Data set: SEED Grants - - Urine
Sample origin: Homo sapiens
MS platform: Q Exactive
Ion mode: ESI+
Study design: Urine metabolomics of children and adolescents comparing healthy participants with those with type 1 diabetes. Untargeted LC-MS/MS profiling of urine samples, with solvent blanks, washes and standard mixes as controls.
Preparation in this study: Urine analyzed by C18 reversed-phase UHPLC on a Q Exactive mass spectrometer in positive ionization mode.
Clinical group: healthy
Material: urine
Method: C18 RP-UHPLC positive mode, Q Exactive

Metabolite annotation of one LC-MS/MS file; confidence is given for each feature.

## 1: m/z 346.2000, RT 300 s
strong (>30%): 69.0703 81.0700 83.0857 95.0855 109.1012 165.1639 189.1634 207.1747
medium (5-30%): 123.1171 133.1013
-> Formula only (level 4): ion C20H28NO4+; adduct uncertain.
Peak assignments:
m/z 207.1747 C14H23O+
m/z 189.1634 C14H21+
m/z 165.1639 C12H21+
m/z 133.1013 C10H13+
m/z 123.1171 C9H15+
m/z 109.1012 C8H13+
m/z 95.0855 C7H11+
m/z 83.0857 C6H11+
m/z 81.0700 C6H9+
m/z 69.0703 C5H9+

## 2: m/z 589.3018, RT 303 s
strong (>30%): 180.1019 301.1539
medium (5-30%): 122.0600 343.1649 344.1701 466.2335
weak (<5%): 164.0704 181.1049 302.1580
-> Ion C33H41N4O6+, likely [M+H]+ of C33H40N4O6; structure open. Class: Tetrapyrroles and derivatives. Confidence 0.96.
Peak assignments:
m/z 466.2335 C26H32N3O5+
m/z 343.1649 C19H23N2O4+
m/z 301.1539 C17H21N2O3+
m/z 180.1019 C10H14NO2+
m/z 122.0600 C7H8NO+
Possible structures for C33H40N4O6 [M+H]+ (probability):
C=CC1=C(C)C(Cc2[nH]c(Cc3[nH]c(CC4NC(=O)C(C)=C4C=C)c(C)c3CCC(=O)O)c(CCC(=O)O)c2C)NC1=O (23%)
CCC1=C(C)C(=O)NC1=Cc1[nH]c(Cc2[nH]c(C=C3NC(=O)C(C)=C3CC)c(C)c2CCC(=O)O)c(CCC(=O)O)c1C (3%)
C=CC1=C(C)C(Cc2[nH]c(Cc3[nH]c(CC4NC(=O)C(C=C)=C4C)c(C)c3CCC(=O)O)c(CCC(=O)O)c2C)NC1=O (in silico) (3%)
something else (71%)

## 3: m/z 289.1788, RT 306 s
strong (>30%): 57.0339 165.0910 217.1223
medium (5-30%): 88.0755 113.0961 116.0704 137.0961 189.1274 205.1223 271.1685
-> Tentative composition C18H25O3+. Confidence 0.83.
Peak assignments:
m/z 271.1685 C18H23O2+ loss of H2O
m/z 217.1223 C14H17O2+ loss of C4H8O
m/z 205.1223 C13H17O2+ loss of C5H8O
m/z 189.1274 C13H17O+
m/z 165.0910 C10H13O2+
m/z 137.0961 C9H13O+
m/z 113.0961 C7H13O+
m/z 57.0339 C3H5O+
